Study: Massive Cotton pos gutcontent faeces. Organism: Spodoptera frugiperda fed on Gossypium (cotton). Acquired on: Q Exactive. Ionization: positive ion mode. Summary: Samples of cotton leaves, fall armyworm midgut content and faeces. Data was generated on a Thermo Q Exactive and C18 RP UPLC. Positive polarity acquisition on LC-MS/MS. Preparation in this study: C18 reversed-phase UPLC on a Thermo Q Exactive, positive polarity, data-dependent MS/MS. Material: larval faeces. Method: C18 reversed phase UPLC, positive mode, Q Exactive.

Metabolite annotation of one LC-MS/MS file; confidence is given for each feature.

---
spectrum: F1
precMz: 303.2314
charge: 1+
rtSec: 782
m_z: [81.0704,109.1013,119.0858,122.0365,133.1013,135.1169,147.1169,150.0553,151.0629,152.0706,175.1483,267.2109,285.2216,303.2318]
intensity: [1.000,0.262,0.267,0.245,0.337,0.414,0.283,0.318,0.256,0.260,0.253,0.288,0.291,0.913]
ann: ["C6H9+","C8H13+","C9H11+","C7H6O2+•","C10H13+","C10H15+","C11H15+",null,null,null,"C13H19+","C20H27+ loss of 2 H2O","C20H29O+ loss of H2O","C20H31O2+ precursor"]
Interpretation: Composition C20H31O2+; not identified further. Confidence 1.00.

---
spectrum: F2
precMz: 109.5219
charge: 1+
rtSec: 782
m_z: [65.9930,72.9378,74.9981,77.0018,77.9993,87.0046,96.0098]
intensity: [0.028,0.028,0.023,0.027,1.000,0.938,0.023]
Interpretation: No annotation.

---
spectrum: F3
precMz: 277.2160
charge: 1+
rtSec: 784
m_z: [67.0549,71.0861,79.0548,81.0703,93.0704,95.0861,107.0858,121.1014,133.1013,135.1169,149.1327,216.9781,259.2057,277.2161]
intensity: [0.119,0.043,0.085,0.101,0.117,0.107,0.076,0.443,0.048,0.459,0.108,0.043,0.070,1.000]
ann: ["C5H7+","C5H11+","C6H7+","C6H9+","C7H9+","C7H11+","C8H11+","C9H13+","C10H13+","C10H15+","C11H17+",null,"C18H27O+ loss of H2O","C18H29O2+ precursor"]
Interpretation: Composition C18H29O2+; not identified further. Class: Fatty Acyls. Confidence 1.00.

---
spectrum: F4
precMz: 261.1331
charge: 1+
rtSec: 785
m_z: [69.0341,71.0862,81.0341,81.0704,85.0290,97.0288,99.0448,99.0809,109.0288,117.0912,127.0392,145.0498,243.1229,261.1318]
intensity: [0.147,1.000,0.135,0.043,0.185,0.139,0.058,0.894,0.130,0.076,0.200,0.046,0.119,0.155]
ann: ["C4H5O+","C5H11+","C5H5O+","C6H9+","C4H5O2+","C5H5O2+","C5H7O2+","C6H11O+","C6H5O2+","C6H13O2+","C6H7O3+","C6H9O4+","C12H19O5+ loss of H2O","C12H21O6+ precursor"]
Interpretation: Composition C12H21O6+; not identified further. Confidence 1.00.

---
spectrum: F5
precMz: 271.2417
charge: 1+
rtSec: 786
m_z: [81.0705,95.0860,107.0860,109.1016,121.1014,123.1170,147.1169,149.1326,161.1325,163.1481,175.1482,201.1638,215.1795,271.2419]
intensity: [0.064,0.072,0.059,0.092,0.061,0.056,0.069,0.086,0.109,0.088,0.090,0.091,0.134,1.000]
ann: ["C6H9+","C7H11+","C8H11+","C8H13+","C9H13+","C9H15+","C11H15+","C11H17+","C12H17+","C12H19+","C13H19+ loss of C7H12","C15H21+ loss of C5H10","C16H23+ loss of C4H8","C20H31+ precursor"]
Interpretation: Composition C20H31+; not identified further. Confidence 1.00.

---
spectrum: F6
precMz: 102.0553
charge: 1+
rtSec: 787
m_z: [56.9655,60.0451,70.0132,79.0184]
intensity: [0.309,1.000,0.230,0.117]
ann: [null,"C2H6NO+ loss of C2H2O",null,null]
Interpretation: Composition C4H8NO2+; not identified further. Class: Carboxylic acids and derivatives. Confidence 0.99.

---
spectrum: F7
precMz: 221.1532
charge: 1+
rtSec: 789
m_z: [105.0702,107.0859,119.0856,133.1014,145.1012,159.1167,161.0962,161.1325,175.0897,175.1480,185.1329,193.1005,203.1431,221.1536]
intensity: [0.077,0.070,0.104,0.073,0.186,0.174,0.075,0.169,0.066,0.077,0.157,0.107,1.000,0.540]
ann: ["C8H9+","C8H11+","C9H11+","C10H13+ loss of C4H8O2","C11H13+ loss of C3H8O2","C12H15+ loss of C2H6O2","C11H13O+ loss of C3H8O","C12H17+ loss of C2H4O2",null,"C13H19+ loss of CH2O2","C14H17+ loss of 2 H2O",null,"C14H19O+ loss of H2O","C14H21O2+ precursor"]
Interpretation: Composition C14H21O2+; not identified further. Confidence 1.00.

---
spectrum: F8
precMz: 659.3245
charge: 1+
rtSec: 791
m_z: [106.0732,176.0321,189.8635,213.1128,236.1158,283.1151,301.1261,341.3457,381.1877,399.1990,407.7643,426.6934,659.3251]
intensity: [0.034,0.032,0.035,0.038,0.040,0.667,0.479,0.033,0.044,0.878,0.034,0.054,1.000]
ann: [null,null,null,"C11H17O4+",null,"C12H20NaO6+","C12H22NaO7+",null,null,"C18H32NaO8+",null,null,"C30H52NaO14+ precursor"]
Interpretation: Composition C30H52NaO14+; not identified further. Class: Saccharolipids. Confidence 0.96.

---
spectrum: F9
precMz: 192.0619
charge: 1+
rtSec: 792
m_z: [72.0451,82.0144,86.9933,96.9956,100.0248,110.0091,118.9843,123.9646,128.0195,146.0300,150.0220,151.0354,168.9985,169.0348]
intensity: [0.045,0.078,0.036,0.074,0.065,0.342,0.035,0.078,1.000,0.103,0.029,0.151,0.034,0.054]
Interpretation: No confident match or formula.

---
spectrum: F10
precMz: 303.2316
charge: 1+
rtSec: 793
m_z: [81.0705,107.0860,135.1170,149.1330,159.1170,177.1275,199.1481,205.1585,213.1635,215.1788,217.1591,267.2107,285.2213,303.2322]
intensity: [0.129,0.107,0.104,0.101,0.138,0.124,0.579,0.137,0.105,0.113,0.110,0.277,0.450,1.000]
ann: ["C6H9+","C8H11+","C10H15+","C11H17+","C12H15+","C12H17O+","C15H19+","C14H21O+ loss of C6H10O","C16H21+ loss of C4H10O2",null,"C15H21O+ loss of C5H10O","C20H27+ loss of 2 H2O","C20H29O+ loss of H2O","C20H31O2+ precursor"]
Interpretation: Composition C20H31O2+; not identified further. Confidence 1.00.

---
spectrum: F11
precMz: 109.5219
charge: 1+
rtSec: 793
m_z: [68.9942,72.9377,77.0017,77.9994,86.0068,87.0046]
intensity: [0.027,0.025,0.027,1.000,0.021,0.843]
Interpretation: Unknown.

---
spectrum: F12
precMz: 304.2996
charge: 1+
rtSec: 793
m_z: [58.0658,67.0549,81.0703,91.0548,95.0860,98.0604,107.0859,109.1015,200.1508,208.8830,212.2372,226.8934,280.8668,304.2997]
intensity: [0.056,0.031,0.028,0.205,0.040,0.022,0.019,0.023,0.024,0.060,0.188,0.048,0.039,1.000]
ann: ["C3H8N+","C5H7+","C6H9+","C7H7+","C7H11+",null,"C8H11+","C8H13+",null,null,"C14H30N+ loss of C7H8",null,null,"C21H38N+ precursor"]
Interpretation: Benzododecinium, CCCCCCCCCCCC[N+](C)(C)Cc1ccccc1 or a close isomer (C21H38N, [M]+). Class: Benzene and substituted derivatives. Confidence 0.96.
Chance of each structure for C21H38N [M]+: Benzododecinium, CCCCCCCCCCCC[N+](C)(C)Cc1ccccc1: 96% | other: 4%

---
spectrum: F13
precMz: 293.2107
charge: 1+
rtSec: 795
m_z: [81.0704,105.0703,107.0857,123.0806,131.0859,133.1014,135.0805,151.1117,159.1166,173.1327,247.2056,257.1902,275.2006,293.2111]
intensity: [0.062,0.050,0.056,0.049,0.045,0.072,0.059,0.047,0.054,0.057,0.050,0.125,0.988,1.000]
ann: ["C6H9+","C8H9+","C8H11+","C8H11O+","C10H11+","C10H13+","C9H11O+","C10H15O+","C12H15+","C13H17+","C17H27O+ loss of CH2O2","C18H25O+ loss of 2 H2O","C18H27O2+ loss of H2O","C18H29O3+ precursor"]
Interpretation: Likely formula C18H28O3 ([M+H]+, ion C18H29O3+). Confidence 0.81.
Chance of each structure for C18H28O3 [M+H]+: 10-OPDA, CCC=CCC1C=CC(=O)C1CCCCCCCC(=O)O: 7% | 8-[3-oxo-2-[(E)-pent-2-enyl]cyclopenten-1-yl]octanoic acid, CCC=CCC1=C(CCCCCCCC(=O)O)CCC1=O: 7% | other: 86%

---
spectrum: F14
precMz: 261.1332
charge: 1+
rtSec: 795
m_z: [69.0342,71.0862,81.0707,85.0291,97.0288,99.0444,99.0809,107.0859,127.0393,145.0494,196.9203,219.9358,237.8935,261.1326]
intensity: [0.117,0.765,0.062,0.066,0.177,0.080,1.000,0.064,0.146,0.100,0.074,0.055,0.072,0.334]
ann: ["C4H5O+","C5H11+","C6H9+","C4H5O2+","C5H5O2+","C5H7O2+","C6H11O+","C8H11+","C6H7O3+","C6H9O4+",null,null,null,"C12H21O6+ precursor"]
Interpretation: Composition C12H21O6+; not identified further. Confidence 1.00.

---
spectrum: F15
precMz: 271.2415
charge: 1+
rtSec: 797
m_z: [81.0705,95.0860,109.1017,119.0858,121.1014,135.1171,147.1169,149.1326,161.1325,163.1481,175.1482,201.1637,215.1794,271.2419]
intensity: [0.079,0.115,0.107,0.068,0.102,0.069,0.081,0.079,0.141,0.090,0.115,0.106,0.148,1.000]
ann: ["C6H9+","C7H11+","C8H13+","C9H11+","C9H13+","C10H15+","C11H15+","C11H17+","C12H17+","C12H19+","C13H19+ loss of C7H12","C15H21+ loss of C5H10","C16H23+ loss of C4H8","C20H31+ precursor"]
Interpretation: Composition C20H31+; not identified further. Confidence 1.00.

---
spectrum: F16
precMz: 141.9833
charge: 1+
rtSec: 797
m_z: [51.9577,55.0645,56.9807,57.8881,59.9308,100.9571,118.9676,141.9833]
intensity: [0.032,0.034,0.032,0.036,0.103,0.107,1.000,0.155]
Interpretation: Not annotated.

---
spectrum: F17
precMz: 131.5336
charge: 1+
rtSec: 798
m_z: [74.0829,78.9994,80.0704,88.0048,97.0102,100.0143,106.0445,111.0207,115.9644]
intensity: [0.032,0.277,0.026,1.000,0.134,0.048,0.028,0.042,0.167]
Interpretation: Unknown.

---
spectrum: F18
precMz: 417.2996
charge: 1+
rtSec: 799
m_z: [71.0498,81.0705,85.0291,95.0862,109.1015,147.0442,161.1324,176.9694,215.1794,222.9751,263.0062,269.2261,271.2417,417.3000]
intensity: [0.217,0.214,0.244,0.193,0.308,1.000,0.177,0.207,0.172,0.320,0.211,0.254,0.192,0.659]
ann: ["C4H7O+","C6H9+","C4H5O2+","C7H11+","C8H13+","C9H7O2+","C12H17+",null,"C16H23+",null,null,null,null,"C26H41O4+ precursor"]
Interpretation: Composition C26H41O4+; not identified further. Confidence 0.99.

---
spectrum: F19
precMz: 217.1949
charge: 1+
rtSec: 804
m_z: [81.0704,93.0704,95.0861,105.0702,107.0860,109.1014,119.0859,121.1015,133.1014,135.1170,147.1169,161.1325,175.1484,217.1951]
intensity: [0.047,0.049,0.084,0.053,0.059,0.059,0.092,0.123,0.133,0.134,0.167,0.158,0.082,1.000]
ann: ["C6H9+","C7H9+","C7H11+","C8H9+","C8H11+","C8H13+","C9H11+ loss of C7H14","C9H13+ loss of C7H12","C10H13+ loss of C6H12","C10H15+ loss of C6H10","C11H15+ loss of C5H10","C12H17+ loss of C4H8","C13H19+ loss of C3H6","C16H25+ precursor"]
Interpretation: Composition C16H25+; not identified further. Confidence 1.00.

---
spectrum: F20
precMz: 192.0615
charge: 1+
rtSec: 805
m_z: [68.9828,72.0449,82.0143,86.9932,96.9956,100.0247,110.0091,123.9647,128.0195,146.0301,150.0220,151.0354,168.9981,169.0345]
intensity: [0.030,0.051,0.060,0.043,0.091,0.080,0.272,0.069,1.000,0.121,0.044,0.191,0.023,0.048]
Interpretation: Unassigned.

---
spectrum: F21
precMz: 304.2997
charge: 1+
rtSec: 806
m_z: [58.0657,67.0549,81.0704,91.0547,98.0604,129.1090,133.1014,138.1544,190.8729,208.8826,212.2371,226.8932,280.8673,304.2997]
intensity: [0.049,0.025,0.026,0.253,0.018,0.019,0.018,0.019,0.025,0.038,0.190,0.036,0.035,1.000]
ann: ["C3H8N+","C5H7+","C6H9+","C7H7+",null,null,"C10H13+",null,null,null,"C14H30N+ loss of C7H8",null,null,"C21H38N+ precursor"]
Interpretation: Benzododecinium, CCCCCCCCCCCC[N+](C)(C)Cc1ccccc1 or a close isomer (C21H38N, [M]+). Class: Benzene and substituted derivatives. Confidence 0.97.
Chance of each structure for C21H38N [M]+: Benzododecinium, CCCCCCCCCCCC[N+](C)(C)Cc1ccccc1: 97% | other: 3%

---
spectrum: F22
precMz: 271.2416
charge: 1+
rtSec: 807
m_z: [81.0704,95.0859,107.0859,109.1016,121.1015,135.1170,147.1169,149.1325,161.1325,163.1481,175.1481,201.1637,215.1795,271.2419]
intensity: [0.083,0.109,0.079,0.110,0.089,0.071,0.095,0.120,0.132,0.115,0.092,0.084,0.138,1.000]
ann: ["C6H9+","C7H11+","C8H11+","C8H13+","C9H13+","C10H15+","C11H15+","C11H17+","C12H17+","C12H19+","C13H19+ loss of C7H12","C15H21+ loss of C5H10","C16H23+ loss of C4H8","C20H31+ precursor"]
Interpretation: Composition C20H31+; not identified further. Confidence 1.00.

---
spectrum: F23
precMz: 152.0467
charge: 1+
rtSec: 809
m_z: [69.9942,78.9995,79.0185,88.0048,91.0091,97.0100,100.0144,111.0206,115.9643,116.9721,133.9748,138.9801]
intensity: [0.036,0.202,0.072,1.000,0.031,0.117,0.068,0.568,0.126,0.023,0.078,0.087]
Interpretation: No annotation.

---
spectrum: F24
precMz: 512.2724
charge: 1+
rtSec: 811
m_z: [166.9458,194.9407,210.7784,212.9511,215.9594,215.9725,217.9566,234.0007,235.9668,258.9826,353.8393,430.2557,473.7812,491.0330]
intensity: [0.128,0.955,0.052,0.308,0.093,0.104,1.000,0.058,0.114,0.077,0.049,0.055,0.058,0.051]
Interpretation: No annotation.

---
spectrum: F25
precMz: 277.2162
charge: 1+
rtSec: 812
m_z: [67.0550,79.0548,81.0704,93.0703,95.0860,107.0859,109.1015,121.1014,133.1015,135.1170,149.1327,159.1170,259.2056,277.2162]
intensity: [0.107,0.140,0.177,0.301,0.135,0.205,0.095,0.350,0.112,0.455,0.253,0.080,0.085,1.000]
ann: ["C5H7+","C6H7+","C6H9+","C7H9+","C7H11+","C8H11+","C8H13+","C9H13+","C10H13+","C10H15+","C11H17+","C12H15+","C18H27O+ loss of H2O","C18H29O2+ precursor"]
Interpretation: Composition C18H29O2+; not identified further. Confidence 1.00.

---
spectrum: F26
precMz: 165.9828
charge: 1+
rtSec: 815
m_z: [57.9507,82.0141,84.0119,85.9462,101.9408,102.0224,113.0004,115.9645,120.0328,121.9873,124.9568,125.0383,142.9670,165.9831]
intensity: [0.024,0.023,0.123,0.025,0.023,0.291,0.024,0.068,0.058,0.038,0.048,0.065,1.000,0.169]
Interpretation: Unknown.

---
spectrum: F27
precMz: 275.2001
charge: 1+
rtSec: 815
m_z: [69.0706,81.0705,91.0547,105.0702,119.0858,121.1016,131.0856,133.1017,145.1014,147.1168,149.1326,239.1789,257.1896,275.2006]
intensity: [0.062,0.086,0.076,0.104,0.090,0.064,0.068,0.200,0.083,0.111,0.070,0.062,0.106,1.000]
ann: ["C5H9+","C6H9+","C7H7+","C8H9+","C9H11+","C9H13+","C10H11+","C10H13+","C11H13+","C11H15+","C11H17+",null,null,"C18H27O2+ precursor"]
Interpretation: Composition C18H27O2+; not identified further. Confidence 1.00.

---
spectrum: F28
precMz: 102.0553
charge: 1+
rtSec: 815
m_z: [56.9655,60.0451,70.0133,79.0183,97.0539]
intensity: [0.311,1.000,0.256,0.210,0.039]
ann: [null,"C2H6NO+ loss of C2H2O",null,null,null]
Interpretation: Composition C4H8NO2+; not identified further. Class: Carboxylic acids and derivatives. Confidence 0.99.

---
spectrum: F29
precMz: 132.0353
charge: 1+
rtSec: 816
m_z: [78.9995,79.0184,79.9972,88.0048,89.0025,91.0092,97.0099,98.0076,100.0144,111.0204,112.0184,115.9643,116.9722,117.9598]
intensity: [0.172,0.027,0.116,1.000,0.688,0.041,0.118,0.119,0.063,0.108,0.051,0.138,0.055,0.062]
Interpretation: Unknown.

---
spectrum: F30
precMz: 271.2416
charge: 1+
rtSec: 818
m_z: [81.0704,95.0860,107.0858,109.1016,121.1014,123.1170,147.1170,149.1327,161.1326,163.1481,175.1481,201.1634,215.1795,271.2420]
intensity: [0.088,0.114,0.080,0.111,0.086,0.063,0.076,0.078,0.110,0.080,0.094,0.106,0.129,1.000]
ann: ["C6H9+","C7H11+","C8H11+","C8H13+","C9H13+","C9H15+","C11H15+","C11H17+","C12H17+","C12H19+","C13H19+ loss of C7H12","C15H21+ loss of C5H10","C16H23+ loss of C4H8","C20H31+ precursor"]
Interpretation: Composition C20H31+; not identified further. Confidence 1.00.

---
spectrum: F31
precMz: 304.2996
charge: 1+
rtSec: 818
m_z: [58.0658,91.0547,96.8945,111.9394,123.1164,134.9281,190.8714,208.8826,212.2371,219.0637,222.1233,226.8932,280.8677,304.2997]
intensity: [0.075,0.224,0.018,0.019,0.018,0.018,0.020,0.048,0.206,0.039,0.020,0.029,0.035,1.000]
ann: ["C3H8N+","C7H7+",null,null,"C9H15+",null,null,null,"C14H30N+ loss of C7H8",null,null,null,null,"C21H38N+ precursor"]
Interpretation: Benzododecinium, CCCCCCCCCCCC[N+](C)(C)Cc1ccccc1 or a close isomer (C21H38N, [M]+). Class: Benzene and substituted derivatives. Confidence 0.97.
Chance of each structure for C21H38N [M]+: Benzododecinium, CCCCCCCCCCCC[N+](C)(C)Cc1ccccc1: 97% | other: 3%

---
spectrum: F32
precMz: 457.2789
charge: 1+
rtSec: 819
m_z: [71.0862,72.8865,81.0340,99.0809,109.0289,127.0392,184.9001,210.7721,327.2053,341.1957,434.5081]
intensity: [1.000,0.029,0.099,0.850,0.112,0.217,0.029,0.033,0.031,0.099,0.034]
ann: ["C5H11+",null,"C5H5O+","C6H11O+","C6H5O2+","C6H7O3+",null,null,null,"C18H29O6+",null]
Interpretation: Composition C24H41O8+; not identified further. Confidence 0.98.

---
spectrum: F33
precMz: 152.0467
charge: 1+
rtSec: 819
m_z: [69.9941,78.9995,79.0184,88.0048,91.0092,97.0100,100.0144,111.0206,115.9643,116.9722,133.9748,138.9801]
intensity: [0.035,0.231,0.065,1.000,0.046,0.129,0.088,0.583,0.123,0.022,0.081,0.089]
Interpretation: No annotation.
